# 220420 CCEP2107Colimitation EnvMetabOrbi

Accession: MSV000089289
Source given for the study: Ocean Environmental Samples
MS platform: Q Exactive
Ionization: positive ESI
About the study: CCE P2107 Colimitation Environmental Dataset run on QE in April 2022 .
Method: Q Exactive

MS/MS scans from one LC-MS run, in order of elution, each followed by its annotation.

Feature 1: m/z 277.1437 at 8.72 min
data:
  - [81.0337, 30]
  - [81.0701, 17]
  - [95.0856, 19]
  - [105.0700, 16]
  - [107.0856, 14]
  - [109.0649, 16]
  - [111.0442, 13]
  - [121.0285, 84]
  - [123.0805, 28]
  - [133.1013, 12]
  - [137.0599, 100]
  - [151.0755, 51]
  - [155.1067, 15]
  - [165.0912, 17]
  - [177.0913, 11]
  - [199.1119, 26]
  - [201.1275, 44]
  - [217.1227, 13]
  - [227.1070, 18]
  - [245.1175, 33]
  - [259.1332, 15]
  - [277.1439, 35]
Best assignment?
The ion is C16H21O4+. Confidence 1.00.
Assigned peaks: 81.0337: C5H5O+ | 81.0701: C6H9+ | 95.0856: C7H11+ | 105.0700: C8H9+ | 107.0856: C8H11+ | 109.0649: C7H9O+ | 111.0442: C6H7O2+ | 121.0285: C7H5O2+ | 123.0805: C8H11O+ | 133.1013: C10H13+ | 137.0599: C8H9O2+ | 151.0755: C9H11O2+ | 155.1067: C9H15O2+ | 165.0912: C10H13O2+ | 177.0913: C11H13O2+ | 199.1119: C14H15O+ (C2H6O3 lost) | 201.1275: C14H17O+ (C2H4O3 lost) | 217.1227: C14H17O2+ (C2H4O2 lost) | 227.1070: C15H15O2+ (CH6O2 lost) | 245.1175: C15H17O3+ (CH4O lost) | 259.1332: C16H19O3+ (H2O lost) | 277.1439: C16H21O4+ precursor

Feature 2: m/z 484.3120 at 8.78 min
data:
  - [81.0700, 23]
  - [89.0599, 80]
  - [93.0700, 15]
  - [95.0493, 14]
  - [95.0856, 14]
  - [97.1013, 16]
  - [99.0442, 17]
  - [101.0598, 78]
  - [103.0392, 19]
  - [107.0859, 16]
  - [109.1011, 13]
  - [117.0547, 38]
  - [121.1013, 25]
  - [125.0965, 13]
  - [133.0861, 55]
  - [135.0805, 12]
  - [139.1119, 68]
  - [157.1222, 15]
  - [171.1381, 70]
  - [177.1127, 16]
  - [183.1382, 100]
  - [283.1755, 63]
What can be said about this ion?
Likely formula C22H42O10 ([M+NH4]+, ion C22H46NO10+). Confidence 0.98.
Assigned peaks: 81.0700: C6H9+ | 89.0599: C4H9O2+ | 93.0700: C7H9+ | 95.0493: C6H7O+ | 95.0856: C7H11+ | 97.1013: C7H13+ | 99.0442: C5H7O2+ | 101.0598: C5H9O2+ | 103.0392: C4H7O3+ | 107.0859: C8H11+ | 109.1011: C8H13+ | 117.0547: C5H9O3+ | 121.1013: C9H13+ | 125.0965: C8H13O+ | 133.0861: C6H13O3+ | 135.0805: C9H11O+ | 139.1119: C9H15O+ | 157.1222: C9H17O2+ | 171.1381: C10H19O2+ | 177.1127: C8H17O4+ | 183.1382: C11H19O2+ | 283.1755: C12H27O7+

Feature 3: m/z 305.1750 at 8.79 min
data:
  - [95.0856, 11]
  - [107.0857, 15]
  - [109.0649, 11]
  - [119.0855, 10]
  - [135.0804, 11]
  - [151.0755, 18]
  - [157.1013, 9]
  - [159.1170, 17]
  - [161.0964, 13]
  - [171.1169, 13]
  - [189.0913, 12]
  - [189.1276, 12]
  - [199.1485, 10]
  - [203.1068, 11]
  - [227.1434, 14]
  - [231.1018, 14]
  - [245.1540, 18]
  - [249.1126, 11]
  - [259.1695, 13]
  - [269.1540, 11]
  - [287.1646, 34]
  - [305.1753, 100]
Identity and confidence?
The ion is C18H25O4+. Confidence 1.00.
Assigned peaks: 95.0856: C7H11+ | 107.0857: C8H11+ | 109.0649: C7H9O+ | 119.0855: C9H11+ | 135.0804: C9H11O+ | 151.0755: C9H11O2+ | 157.1013: C12H13+ | 159.1170: C12H15+ | 161.0964: C11H13O+ | 171.1169: C13H15+ | 189.0913: C12H13O2+ | 189.1276: C13H17O+ | 199.1485: C15H19+ | 203.1068: C13H15O2+ | 227.1434: C16H19O+ (C2H6O3 lost) | 231.1018: C14H15O3+ (C4H10O lost) | 245.1540: C16H21O2+ (C2H4O2 lost) | 249.1126: C14H17O4+ (C4H8 lost) | 259.1695: C17H23O2+ (CH2O2 lost) | 269.1540: C18H21O2+ (2 H2O lost) | 287.1646: C18H23O3+ (H2O lost) | 305.1753: C18H25O4+ precursor

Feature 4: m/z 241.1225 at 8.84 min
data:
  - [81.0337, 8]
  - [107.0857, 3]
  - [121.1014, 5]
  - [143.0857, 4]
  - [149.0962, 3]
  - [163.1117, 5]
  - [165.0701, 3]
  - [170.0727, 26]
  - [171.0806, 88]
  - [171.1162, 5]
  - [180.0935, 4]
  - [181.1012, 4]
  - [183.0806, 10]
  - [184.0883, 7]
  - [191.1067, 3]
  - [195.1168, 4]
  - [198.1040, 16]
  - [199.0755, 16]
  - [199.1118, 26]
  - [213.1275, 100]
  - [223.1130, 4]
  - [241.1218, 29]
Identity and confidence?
The ion is C16H17O2+. Confidence 1.00.
Assigned peaks: 81.0337: C5H5O+ | 121.1014: C9H13+ | 143.0857: C11H11+ (C5H6O2 lost) | 170.0727: C12H10O+• | 171.0806: C12H11O+ (C4H6O lost) | 171.1162: C13H15+ (C3H2O2 lost) | 181.1012: C14H13+ (C2H4O2 lost) | 183.0806: C13H11O+ (C3H6O lost) | 195.1168: C15H15+ (CH2O2 lost) | 198.1040: C14H14O+• | 199.0755: C13H11O2+ (C3H6 lost) | 199.1118: C14H15O+ (C2H2O lost) | 213.1275: C15H17O+ (CO lost) | 241.1218: C16H17O2+ precursor

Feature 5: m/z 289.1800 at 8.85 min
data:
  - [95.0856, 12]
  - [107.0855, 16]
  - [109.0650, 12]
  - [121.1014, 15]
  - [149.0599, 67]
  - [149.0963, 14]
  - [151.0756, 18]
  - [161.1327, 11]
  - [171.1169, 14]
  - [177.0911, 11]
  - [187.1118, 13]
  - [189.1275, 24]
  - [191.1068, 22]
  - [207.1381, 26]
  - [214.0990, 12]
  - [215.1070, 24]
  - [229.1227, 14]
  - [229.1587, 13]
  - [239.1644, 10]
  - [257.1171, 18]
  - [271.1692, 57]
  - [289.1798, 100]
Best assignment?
The ion is C18H25O3+. Confidence 1.00.
Assigned peaks: 95.0856: C7H11+ | 107.0855: C8H11+ | 109.0650: C7H9O+ | 121.1014: C9H13+ | 149.0599: C9H9O2+ | 149.0963: C10H13O+ | 151.0756: C9H11O2+ | 161.1327: C12H17+ | 171.1169: C13H15+ | 177.0911: C11H13O2+ | 187.1118: C13H15O+ | 189.1275: C13H17O+ | 191.1068: C12H15O2+ (C6H10O lost) | 207.1381: C13H19O2+ (C5H6O lost) | 214.0990: C14H14O2+• | 215.1070: C14H15O2+ (C4H10O lost) | 229.1227: C15H17O2+ (C3H8O lost) | 229.1587: C16H21O+ (C2H4O2 lost) | 239.1644: C14H23O3+ (C4H2 lost) | 271.1692: C18H23O2+ (H2O lost) | 289.1798: C18H25O3+ precursor

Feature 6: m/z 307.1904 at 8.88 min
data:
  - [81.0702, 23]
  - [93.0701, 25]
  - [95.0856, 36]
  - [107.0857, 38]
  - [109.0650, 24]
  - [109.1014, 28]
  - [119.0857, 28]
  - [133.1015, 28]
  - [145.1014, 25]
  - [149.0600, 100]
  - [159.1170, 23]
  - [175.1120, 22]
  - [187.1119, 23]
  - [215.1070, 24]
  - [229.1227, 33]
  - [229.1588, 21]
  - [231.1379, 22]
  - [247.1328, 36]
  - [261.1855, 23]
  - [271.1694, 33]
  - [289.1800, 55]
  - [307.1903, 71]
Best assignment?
The ion is C18H27O4+. Confidence 1.00.
Assigned peaks: 81.0702: C6H9+ | 93.0701: C7H9+ | 95.0856: C7H11+ | 107.0857: C8H11+ | 109.0650: C7H9O+ | 109.1014: C8H13+ | 119.0857: C9H11+ | 133.1015: C10H13+ | 145.1014: C11H13+ | 149.0600: C9H9O2+ | 159.1170: C12H15+ | 175.1120: C12H15O+ | 187.1119: C13H15O+ | 229.1227: C15H17O2+ (C3H10O2 lost) | 229.1588: C16H21O+ (C2H6O3 lost) | 231.1379: C15H19O2+ (C3H8O2 lost) | 247.1328: C15H19O3+ (C3H8O lost) | 261.1855: C17H25O2+ (CH2O2 lost) | 271.1694: C18H23O2+ (2 H2O lost) | 289.1800: C18H25O3+ (H2O lost) | 307.1903: C18H27O4+ precursor

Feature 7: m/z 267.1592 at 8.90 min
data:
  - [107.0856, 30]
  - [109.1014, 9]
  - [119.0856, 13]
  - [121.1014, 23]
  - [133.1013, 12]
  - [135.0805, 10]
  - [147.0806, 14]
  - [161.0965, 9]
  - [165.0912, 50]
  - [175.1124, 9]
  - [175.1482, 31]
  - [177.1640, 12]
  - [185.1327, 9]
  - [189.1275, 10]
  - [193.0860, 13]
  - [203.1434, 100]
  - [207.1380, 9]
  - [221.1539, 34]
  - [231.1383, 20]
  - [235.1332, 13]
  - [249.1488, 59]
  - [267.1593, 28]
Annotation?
The ion is C15H23O4+. Class: Prenol lipids. Confidence 1.00.
Assigned peaks: 107.0856: C8H11+ | 109.1014: C8H13+ | 119.0856: C9H11+ | 121.1014: C9H13+ | 133.1013: C10H13+ | 135.0805: C9H11O+ | 147.0806: C10H11O+ | 161.0965: C11H13O+ | 165.0912: C10H13O2+ | 175.1124: C12H15O+ (C3H8O3 lost) | 175.1482: C13H19+ (C2H4O4 lost) | 177.1640: C13H21+ (C2H2O4 lost) | 185.1327: C14H17+ (CH6O4 lost) | 189.1275: C13H17O+ (C2H6O3 lost) | 193.0860: C11H13O3+ (C4H10O lost) | 203.1434: C14H19O+ (CH2O2 + H2O lost) | 207.1380: C13H19O2+ (C2H4O2 lost) | 221.1539: C14H21O2+ (CH2O2 lost) | 231.1383: C15H19O2+ (2 H2O lost) | 235.1332: C14H19O3+ (CH4O lost) | 249.1488: C15H21O3+ (H2O lost) | 267.1593: C15H23O4+ precursor

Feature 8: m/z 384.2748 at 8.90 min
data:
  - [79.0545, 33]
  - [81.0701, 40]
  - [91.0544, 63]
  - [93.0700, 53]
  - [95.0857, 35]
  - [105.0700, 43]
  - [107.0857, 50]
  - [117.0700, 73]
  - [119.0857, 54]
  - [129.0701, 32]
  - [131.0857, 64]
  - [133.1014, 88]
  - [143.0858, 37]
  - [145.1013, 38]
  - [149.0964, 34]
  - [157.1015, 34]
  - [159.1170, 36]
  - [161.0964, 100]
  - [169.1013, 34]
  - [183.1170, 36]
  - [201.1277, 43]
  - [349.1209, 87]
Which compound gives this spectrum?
Likely formula C21H34O5 ([M+NH4]+, ion C21H38NO5+). Confidence 0.95.
Assigned peaks: 79.0545: C6H7+ | 81.0701: C6H9+ | 91.0544: C7H7+ | 93.0700: C7H9+ | 95.0857: C7H11+ | 105.0700: C8H9+ | 107.0857: C8H11+ | 117.0700: C9H9+ | 119.0857: C9H11+ | 129.0701: C10H9+ | 131.0857: C10H11+ | 133.1014: C10H13+ | 143.0858: C11H11+ | 145.1013: C11H13+ | 149.0964: C10H13O+ | 157.1015: C12H13+ | 159.1170: C12H15+ | 161.0964: C11H13O+ | 169.1013: C13H13+ | 183.1170: C14H15+ | 201.1277: C14H17O+

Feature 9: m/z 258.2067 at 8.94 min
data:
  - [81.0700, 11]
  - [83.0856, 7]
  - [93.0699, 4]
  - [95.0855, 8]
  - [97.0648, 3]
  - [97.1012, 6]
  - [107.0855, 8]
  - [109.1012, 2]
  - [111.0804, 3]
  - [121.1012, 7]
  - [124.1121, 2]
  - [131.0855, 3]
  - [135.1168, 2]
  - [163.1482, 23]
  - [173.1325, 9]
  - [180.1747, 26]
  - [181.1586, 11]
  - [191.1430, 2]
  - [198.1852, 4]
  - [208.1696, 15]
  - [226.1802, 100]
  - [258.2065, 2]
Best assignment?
The ion is C14H28NO3+. Class: Fatty Acyls. Confidence 1.00.
Assigned peaks: 81.0700: C6H9+ | 83.0856: C6H11+ | 93.0699: C7H9+ | 95.0855: C7H11+ | 97.1012: C7H13+ | 107.0855: C8H11+ | 121.1012: C9H13+ | 163.1482: C12H19+ (C2H9NO3 lost) | 173.1325: C13H17+ (CH11NO3 lost) | 180.1747: C12H22N+ (C2H6O3 lost) | 181.1586: C12H21O+ (C2H7NO2 lost) | 198.1852: C12H24NO+ (C2H4O2 lost) | 208.1696: C13H22NO+ (CH6O2 lost) | 226.1802: C13H24NO2+ (CH4O lost) | 258.2065: C14H28NO3+ precursor

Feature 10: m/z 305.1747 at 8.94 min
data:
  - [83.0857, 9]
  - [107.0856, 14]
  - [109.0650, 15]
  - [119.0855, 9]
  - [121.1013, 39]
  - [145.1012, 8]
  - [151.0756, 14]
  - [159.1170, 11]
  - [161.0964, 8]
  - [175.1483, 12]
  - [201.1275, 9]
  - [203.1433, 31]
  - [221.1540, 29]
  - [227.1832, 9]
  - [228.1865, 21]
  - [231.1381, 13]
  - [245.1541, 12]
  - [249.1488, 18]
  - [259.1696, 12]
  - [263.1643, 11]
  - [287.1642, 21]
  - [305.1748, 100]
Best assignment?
The ion is C18H25O4+. Confidence 1.00.
Assigned peaks: 83.0857: C6H11+ | 107.0856: C8H11+ | 109.0650: C7H9O+ | 119.0855: C9H11+ | 121.1013: C9H13+ | 145.1012: C11H13+ | 151.0756: C9H11O2+ | 159.1170: C12H15+ | 161.0964: C11H13O+ | 175.1483: C13H19+ | 201.1275: C14H17O+ | 203.1433: C14H19O+ | 221.1540: C14H21O2+ (C4H4O2 lost) | 231.1381: C15H19O2+ (C3H6O2 lost) | 245.1541: C16H21O2+ (C2H4O2 lost) | 249.1488: C15H21O3+ (C3H4O lost) | 259.1696: C17H23O2+ (CH2O2 lost) | 263.1643: C16H23O3+ (C2H2O lost) | 287.1642: C18H23O3+ (H2O lost) | 305.1748: C18H25O4+ precursor

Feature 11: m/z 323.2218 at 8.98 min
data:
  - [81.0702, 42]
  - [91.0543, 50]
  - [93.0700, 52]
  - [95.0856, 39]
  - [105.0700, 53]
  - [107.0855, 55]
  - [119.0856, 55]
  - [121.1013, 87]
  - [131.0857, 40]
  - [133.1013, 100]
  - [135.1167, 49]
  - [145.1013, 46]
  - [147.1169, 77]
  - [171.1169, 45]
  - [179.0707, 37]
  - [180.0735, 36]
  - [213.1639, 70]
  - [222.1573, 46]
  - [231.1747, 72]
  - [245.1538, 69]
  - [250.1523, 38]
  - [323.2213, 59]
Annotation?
The ion is C19H31O4+. Confidence 1.00.
Assigned peaks: 81.0702: C6H9+ | 91.0543: C7H7+ | 93.0700: C7H9+ | 95.0856: C7H11+ | 105.0700: C8H9+ | 107.0855: C8H11+ | 119.0856: C9H11+ | 121.1013: C9H13+ | 131.0857: C10H11+ | 133.1013: C10H13+ | 135.1167: C10H15+ | 145.1013: C11H13+ | 147.1169: C11H15+ | 171.1169: C13H15+ | 179.0707: C10H11O3+ | 213.1639: C16H21+ | 231.1747: C16H23O+ (C3H8O3 lost) | 245.1538: C16H21O2+ (C3H10O2 lost) | 323.2213: C19H31O4+ precursor

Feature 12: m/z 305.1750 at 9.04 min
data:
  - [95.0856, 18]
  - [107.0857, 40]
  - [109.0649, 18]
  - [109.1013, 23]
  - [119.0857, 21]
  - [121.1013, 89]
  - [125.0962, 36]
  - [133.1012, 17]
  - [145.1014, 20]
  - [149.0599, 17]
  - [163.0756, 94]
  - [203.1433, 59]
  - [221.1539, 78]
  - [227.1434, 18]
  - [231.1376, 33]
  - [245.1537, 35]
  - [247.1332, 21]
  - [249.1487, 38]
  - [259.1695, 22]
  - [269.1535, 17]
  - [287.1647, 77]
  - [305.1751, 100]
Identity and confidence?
The ion is C18H25O4+. Confidence 1.00.
Assigned peaks: 95.0856: C7H11+ | 107.0857: C8H11+ | 109.0649: C7H9O+ | 109.1013: C8H13+ | 119.0857: C9H11+ | 121.1013: C9H13+ | 125.0962: C8H13O+ | 133.1012: C10H13+ | 145.1014: C11H13+ | 149.0599: C9H9O2+ | 163.0756: C10H11O2+ | 203.1433: C14H19O+ | 221.1539: C14H21O2+ (C4H4O2 lost) | 227.1434: C16H19O+ (C2H6O3 lost) | 231.1376: C15H19O2+ (C3H6O2 lost) | 245.1537: C16H21O2+ (C2H4O2 lost) | 247.1332: C15H19O3+ (C3H6O lost) | 249.1487: C15H21O3+ (C3H4O lost) | 259.1695: C17H23O2+ (CH2O2 lost) | 269.1535: C18H21O2+ (2 H2O lost) | 287.1647: C18H23O3+ (H2O lost) | 305.1751: C18H25O4+ precursor

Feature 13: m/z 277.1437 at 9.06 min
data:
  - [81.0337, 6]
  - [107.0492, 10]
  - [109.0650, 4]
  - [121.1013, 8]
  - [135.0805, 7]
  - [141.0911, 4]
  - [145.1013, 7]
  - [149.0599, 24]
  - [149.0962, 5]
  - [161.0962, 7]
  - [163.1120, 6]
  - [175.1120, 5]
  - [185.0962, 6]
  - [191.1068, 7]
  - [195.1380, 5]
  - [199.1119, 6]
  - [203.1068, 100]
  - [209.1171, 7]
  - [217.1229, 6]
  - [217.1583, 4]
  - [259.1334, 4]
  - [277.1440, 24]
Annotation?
The ion is C16H21O4+. Confidence 1.00.
Assigned peaks: 81.0337: C5H5O+ | 107.0492: C7H7O+ | 109.0650: C7H9O+ | 121.1013: C9H13+ | 135.0805: C9H11O+ | 141.0911: C8H13O2+ | 145.1013: C11H13+ | 149.0599: C9H9O2+ | 149.0962: C10H13O+ | 161.0962: C11H13O+ | 163.1120: C11H15O+ | 175.1120: C12H15O+ | 185.0962: C13H13O+ (C3H8O3 lost) | 191.1068: C12H15O2+ (C4H6O2 lost) | 195.1380: C12H19O2+ (C4H2O2 lost) | 199.1119: C14H15O+ (C2H6O3 lost) | 203.1068: C13H15O2+ (C3H6O2 lost) | 209.1171: C12H17O3+ (C4H4O lost) | 217.1229: C14H17O2+ (C2H4O2 lost) | 259.1334: C16H19O3+ (H2O lost) | 277.1440: C16H21O4+ precursor

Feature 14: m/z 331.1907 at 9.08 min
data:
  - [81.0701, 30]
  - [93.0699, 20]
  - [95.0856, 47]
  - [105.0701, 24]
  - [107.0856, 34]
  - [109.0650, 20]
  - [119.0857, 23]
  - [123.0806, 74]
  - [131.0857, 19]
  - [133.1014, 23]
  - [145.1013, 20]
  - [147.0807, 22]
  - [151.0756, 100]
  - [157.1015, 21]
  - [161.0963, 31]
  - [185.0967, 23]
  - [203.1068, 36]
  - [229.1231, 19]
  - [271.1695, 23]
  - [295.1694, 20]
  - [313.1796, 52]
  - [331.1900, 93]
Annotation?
The ion is C20H27O4+. Confidence 1.00.
Assigned peaks: 81.0701: C6H9+ | 93.0699: C7H9+ | 95.0856: C7H11+ | 105.0701: C8H9+ | 107.0856: C8H11+ | 109.0650: C7H9O+ | 119.0857: C9H11+ | 123.0806: C8H11O+ | 131.0857: C10H11+ | 133.1014: C10H13+ | 145.1013: C11H13+ | 147.0807: C10H11O+ | 151.0756: C9H11O2+ | 157.1015: C12H13+ | 161.0963: C11H13O+ | 185.0967: C13H13O+ | 203.1068: C13H15O2+ | 229.1231: C15H17O2+ | 271.1695: C18H23O2+ (C2H4O2 lost) | 295.1694: C20H23O2+ (2 H2O lost) | 313.1796: C20H25O3+ (H2O lost) | 331.1900: C20H27O4+ precursor

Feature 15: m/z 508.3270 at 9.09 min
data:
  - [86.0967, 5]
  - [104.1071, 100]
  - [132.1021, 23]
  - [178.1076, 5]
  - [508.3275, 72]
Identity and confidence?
The ion is C28H46NO7+. Confidence 0.93.
Assigned peaks: 86.0967: C5H12N+ | 104.1071: C5H14NO+ | 132.1021: C6H14NO2+ | 178.1076: C7H16NO4+ | 508.3275: C28H46NO7+ precursor

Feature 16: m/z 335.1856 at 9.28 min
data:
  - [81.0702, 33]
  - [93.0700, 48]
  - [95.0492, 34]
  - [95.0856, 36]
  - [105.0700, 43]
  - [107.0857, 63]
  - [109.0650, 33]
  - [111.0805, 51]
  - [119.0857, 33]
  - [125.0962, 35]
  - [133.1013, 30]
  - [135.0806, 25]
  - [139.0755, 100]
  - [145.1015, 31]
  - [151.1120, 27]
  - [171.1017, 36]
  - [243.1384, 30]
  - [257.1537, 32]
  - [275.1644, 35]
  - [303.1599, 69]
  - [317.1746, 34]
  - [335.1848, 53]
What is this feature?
The ion is C19H27O5+. Confidence 1.00.
Assigned peaks: 81.0702: C6H9+ | 93.0700: C7H9+ | 95.0492: C6H7O+ | 95.0856: C7H11+ | 105.0700: C8H9+ | 107.0857: C8H11+ | 109.0650: C7H9O+ | 111.0805: C7H11O+ | 119.0857: C9H11+ | 125.0962: C8H13O+ | 133.1013: C10H13+ | 135.0806: C9H11O+ | 139.0755: C8H11O2+ | 145.1015: C11H13+ | 151.1120: C10H15O+ | 171.1017: C9H15O3+ | 243.1384: C16H19O2+ (C3H8O3 lost) | 257.1537: C17H21O2+ (C2H6O3 lost) | 275.1644: C17H23O3+ (C2H4O2 lost) | 303.1599: C18H23O4+ (CH4O lost) | 317.1746: C19H25O4+ (H2O lost) | 335.1848: C19H27O5+ precursor

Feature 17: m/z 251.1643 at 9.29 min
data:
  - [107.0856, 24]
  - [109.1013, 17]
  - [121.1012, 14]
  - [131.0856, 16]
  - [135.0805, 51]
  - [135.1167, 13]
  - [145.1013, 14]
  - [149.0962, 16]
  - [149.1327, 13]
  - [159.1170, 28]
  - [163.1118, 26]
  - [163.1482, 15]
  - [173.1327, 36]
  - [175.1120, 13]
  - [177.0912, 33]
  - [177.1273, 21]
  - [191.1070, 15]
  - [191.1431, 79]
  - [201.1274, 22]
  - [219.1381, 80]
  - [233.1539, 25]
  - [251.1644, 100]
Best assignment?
Likely formula C15H22O3 ([M+H]+, ion C15H23O3+). Confidence 0.97.
Assigned peaks: 107.0856: C8H11+ | 109.1013: C8H13+ | 121.1012: C9H13+ | 131.0856: C10H11+ | 135.0805: C9H11O+ | 135.1167: C10H15+ | 145.1013: C11H13+ | 149.0962: C10H13O+ | 149.1327: C11H17+ | 159.1170: C12H15+ (C3H8O3 lost) | 163.1118: C11H15O+ (C4H8O2 lost) | 163.1482: C12H19+ (C3H4O3 lost) | 173.1327: C13H17+ (C2H6O3 lost) | 175.1120: C12H15O+ (C3H8O2 lost) | 177.0912: C11H13O2+ (C4H10O lost) | 177.1273: C12H17O+ (C3H6O2 lost) | 191.1070: C12H15O2+ (C3H8O lost) | 191.1431: C13H19O+ (C2H4O2 lost) | 201.1274: C14H17O+ (CH6O2 lost) | 219.1381: C14H19O2+ (CH4O lost) | 233.1539: C15H21O2+ (H2O lost) | 251.1644: C15H23O3+ precursor

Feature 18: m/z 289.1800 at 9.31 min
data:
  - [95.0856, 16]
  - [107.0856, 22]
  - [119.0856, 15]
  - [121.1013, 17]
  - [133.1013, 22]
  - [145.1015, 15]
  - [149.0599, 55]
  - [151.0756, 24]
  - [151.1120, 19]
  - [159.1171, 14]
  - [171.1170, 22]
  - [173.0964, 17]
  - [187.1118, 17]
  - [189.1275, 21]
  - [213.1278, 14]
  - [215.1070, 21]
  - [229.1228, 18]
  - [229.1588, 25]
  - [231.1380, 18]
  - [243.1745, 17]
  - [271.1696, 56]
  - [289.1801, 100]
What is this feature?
The ion is C18H25O3+. Confidence 1.00.
Assigned peaks: 95.0856: C7H11+ | 107.0856: C8H11+ | 119.0856: C9H11+ | 121.1013: C9H13+ | 133.1013: C10H13+ | 145.1015: C11H13+ | 149.0599: C9H9O2+ | 151.0756: C9H11O2+ | 151.1120: C10H15O+ | 159.1171: C12H15+ | 171.1170: C13H15+ | 173.0964: C12H13O+ | 187.1118: C13H15O+ | 189.1275: C13H17O+ | 213.1278: C15H17O+ (C3H8O2 lost) | 215.1070: C14H15O2+ (C4H10O lost) | 229.1228: C15H17O2+ (C3H8O lost) | 229.1588: C16H21O+ (C2H4O2 lost) | 231.1380: C15H19O2+ (C3H6O lost) | 243.1745: C17H23O+ (CH2O2 lost) | 271.1696: C18H23O2+ (H2O lost) | 289.1801: C18H25O3+ precursor

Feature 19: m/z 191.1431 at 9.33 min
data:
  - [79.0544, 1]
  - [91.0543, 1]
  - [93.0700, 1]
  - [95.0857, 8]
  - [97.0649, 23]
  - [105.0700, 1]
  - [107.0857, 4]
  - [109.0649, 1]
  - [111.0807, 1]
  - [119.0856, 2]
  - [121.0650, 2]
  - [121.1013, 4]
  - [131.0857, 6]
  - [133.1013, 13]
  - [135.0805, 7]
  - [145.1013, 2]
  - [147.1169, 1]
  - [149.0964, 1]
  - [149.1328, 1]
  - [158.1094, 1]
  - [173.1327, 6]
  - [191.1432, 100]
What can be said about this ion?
The ion is C13H19O+. Confidence 1.00.
Assigned peaks: 95.0857: C7H11+ (C6H8O lost) | 97.0649: C6H9O+ (C7H10 lost) | 105.0700: C8H9+ (C5H10O lost) | 107.0857: C8H11+ (C5H8O lost) | 109.0649: C7H9O+ (C6H10 lost) | 119.0856: C9H11+ (C4H8O lost) | 121.0650: C8H9O+ (C5H10 lost) | 121.1013: C9H13+ (C4H6O lost) | 131.0857: C10H11+ (C3H8O lost) | 133.1013: C10H13+ (C3H6O lost) | 135.0805: C9H11O+ (C4H8 lost) | 145.1013: C11H13+ (C2H6O lost) | 147.1169: C11H15+ (C2H4O lost) | 149.1328: C11H17+ (C2H2O lost) | 173.1327: C13H17+ (H2O lost) | 191.1432: C13H19O+ precursor

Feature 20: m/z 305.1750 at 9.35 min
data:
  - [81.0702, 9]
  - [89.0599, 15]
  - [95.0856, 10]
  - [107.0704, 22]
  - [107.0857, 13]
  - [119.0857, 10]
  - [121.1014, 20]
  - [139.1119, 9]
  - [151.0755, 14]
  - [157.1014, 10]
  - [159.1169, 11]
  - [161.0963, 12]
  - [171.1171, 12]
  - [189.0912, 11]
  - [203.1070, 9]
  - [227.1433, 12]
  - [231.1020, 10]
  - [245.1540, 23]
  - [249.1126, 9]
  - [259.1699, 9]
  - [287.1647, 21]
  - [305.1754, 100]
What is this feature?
The ion is C18H25O4+. Confidence 1.00.
Assigned peaks: 81.0702: C6H9+ | 95.0856: C7H11+ | 107.0704: C4H11O3+ | 107.0857: C8H11+ | 119.0857: C9H11+ | 121.1014: C9H13+ | 139.1119: C9H15O+ | 151.0755: C9H11O2+ | 157.1014: C12H13+ | 159.1169: C12H15+ | 161.0963: C11H13O+ | 171.1171: C13H15+ | 189.0912: C12H13O2+ | 203.1070: C13H15O2+ | 227.1433: C16H19O+ (C2H6O3 lost) | 231.1020: C14H15O3+ (C4H10O lost) | 245.1540: C16H21O2+ (C2H4O2 lost) | 249.1126: C14H17O4+ (C4H8 lost) | 259.1699: C17H23O2+ (CH2O2 lost) | 287.1647: C18H23O3+ (H2O lost) | 305.1754: C18H25O4+ precursor

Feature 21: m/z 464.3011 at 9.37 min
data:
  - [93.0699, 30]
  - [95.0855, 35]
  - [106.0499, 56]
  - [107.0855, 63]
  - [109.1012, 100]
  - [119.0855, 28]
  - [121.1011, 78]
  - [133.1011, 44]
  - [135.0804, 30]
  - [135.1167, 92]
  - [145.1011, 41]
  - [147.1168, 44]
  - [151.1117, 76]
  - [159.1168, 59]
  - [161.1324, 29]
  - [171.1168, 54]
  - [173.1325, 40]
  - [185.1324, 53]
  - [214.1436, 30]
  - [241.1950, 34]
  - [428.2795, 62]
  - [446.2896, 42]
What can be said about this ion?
The ion is C26H42NO6+. Confidence 1.00.
Assigned peaks: 93.0699: C7H9+ | 95.0855: C7H11+ | 106.0499: C3H8NO3+ | 107.0855: C8H11+ | 109.1012: C8H13+ | 119.0855: C9H11+ | 121.1011: C9H13+ | 133.1011: C10H13+ | 135.0804: C9H11O+ | 135.1167: C10H15+ | 145.1011: C11H13+ | 147.1168: C11H15+ | 151.1117: C10H15O+ | 159.1168: C12H15+ | 161.1324: C12H17+ | 171.1168: C13H15+ | 173.1325: C13H17+ | 185.1324: C14H17+ | 214.1436: C11H20NO3+ | 241.1950: C18H25+ | 428.2795: C26H38NO4+ (2 H2O lost) | 446.2896: C26H40NO5+ (H2O lost)

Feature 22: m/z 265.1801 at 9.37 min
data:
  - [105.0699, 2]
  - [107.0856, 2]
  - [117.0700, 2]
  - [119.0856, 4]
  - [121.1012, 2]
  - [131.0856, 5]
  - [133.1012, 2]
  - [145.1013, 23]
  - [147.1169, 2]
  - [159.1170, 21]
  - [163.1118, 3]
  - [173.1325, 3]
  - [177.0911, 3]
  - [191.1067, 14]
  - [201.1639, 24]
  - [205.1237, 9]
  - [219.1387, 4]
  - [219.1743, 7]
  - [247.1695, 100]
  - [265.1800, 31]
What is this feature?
The ion is C16H25O3+. Confidence 1.00.
Assigned peaks: 131.0856: C10H11+ | 145.1013: C11H13+ | 159.1170: C12H15+ | 191.1067: C12H15O2+ (C4H10O lost) | 201.1639: C15H21+ (CH2O2 + H2O lost) | 219.1743: C15H23O+ (CH2O2 lost) | 247.1695: C16H23O2+ (H2O lost) | 265.1800: C16H25O3+ precursor

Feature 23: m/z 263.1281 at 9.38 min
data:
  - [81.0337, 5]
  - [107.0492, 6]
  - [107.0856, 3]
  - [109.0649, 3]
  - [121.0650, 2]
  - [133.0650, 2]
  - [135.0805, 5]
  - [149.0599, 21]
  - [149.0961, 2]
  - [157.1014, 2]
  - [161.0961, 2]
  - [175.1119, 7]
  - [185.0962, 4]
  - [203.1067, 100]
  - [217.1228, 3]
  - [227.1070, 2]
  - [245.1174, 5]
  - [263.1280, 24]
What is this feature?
The ion is C15H19O4+. Confidence 1.00.
Assigned peaks: 81.0337: C5H5O+ | 107.0492: C7H7O+ | 135.0805: C9H11O+ | 149.0599: C9H9O2+ | 175.1119: C12H15O+ (C3H4O3 lost) | 185.0962: C13H13O+ (C2H6O3 lost) | 203.1067: C13H15O2+ (C2H4O2 lost) | 245.1174: C15H17O3+ (H2O lost) | 263.1280: C15H19O4+ precursor

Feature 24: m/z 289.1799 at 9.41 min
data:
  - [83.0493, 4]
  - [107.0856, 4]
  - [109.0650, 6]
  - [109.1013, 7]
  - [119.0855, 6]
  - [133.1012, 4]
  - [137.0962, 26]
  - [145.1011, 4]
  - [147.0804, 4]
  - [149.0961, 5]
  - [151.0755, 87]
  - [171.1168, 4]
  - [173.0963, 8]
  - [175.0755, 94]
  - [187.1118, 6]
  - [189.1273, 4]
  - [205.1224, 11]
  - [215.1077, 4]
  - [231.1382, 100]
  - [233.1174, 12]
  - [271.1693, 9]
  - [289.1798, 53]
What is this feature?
The ion is C18H25O3+. Confidence 1.00.
Assigned peaks: 83.0493: C5H7O+ | 107.0856: C8H11+ | 109.0650: C7H9O+ | 109.1013: C8H13+ | 119.0855: C9H11+ | 133.1012: C10H13+ | 137.0962: C9H13O+ | 145.1011: C11H13+ | 147.0804: C10H11O+ | 149.0961: C10H13O+ | 151.0755: C9H11O2+ | 171.1168: C13H15+ | 173.0963: C12H13O+ | 175.0755: C11H11O2+ | 187.1118: C13H15O+ | 189.1273: C13H17O+ | 205.1224: C13H17O2+ (C5H8O lost) | 215.1077: C14H15O2+ (C4H10O lost) | 231.1382: C15H19O2+ (C3H6O lost) | 233.1174: C14H17O3+ (C4H8 lost) | 271.1693: C18H23O2+ (H2O lost) | 289.1798: C18H25O3+ precursor

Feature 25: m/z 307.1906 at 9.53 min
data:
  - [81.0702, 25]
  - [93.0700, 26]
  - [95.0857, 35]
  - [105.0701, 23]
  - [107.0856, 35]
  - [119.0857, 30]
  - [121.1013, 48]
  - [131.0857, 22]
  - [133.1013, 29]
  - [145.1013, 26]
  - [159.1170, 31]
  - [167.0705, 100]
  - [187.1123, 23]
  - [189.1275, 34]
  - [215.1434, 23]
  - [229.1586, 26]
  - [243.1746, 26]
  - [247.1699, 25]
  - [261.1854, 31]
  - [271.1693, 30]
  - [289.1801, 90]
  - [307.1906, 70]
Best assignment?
The ion is C18H27O4+. Confidence 1.00.
Assigned peaks: 81.0702: C6H9+ | 93.0700: C7H9+ | 95.0857: C7H11+ | 105.0701: C8H9+ | 107.0856: C8H11+ | 119.0857: C9H11+ | 121.1013: C9H13+ | 131.0857: C10H11+ | 133.1013: C10H13+ | 145.1013: C11H13+ | 159.1170: C12H15+ | 167.0705: C9H11O3+ | 187.1123: C13H15O+ | 189.1275: C13H17O+ | 215.1434: C15H19O+ (C3H8O3 lost) | 229.1586: C16H21O+ (C2H6O3 lost) | 243.1746: C17H23O+ (CH2O2 + H2O lost) | 247.1699: C16H23O2+ (C2H4O2 lost) | 261.1854: C17H25O2+ (CH2O2 lost) | 271.1693: C18H23O2+ (2 H2O lost) | 289.1801: C18H25O3+ (H2O lost) | 307.1906: C18H27O4+ precursor
